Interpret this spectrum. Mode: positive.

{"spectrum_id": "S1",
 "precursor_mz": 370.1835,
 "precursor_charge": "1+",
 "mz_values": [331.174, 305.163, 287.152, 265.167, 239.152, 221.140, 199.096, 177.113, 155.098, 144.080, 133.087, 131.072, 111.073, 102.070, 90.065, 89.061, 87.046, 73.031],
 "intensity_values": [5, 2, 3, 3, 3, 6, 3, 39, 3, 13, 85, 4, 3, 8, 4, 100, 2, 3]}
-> The ion is C18H28NO7+. tR 3.8 min.
Fragment ions: 89.061: C4H9O2+; 177.113: C8H17O4+; 331.174: C16H27O7+

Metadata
Organism or sample type: Homo sapiens
Acquired on: maXis
Preparation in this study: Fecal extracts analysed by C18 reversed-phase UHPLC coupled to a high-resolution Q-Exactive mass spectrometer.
Clinical group: Crohn's disease
Material: feces
Dataset: IBD Severity Part 2 Human Samples
MassIVE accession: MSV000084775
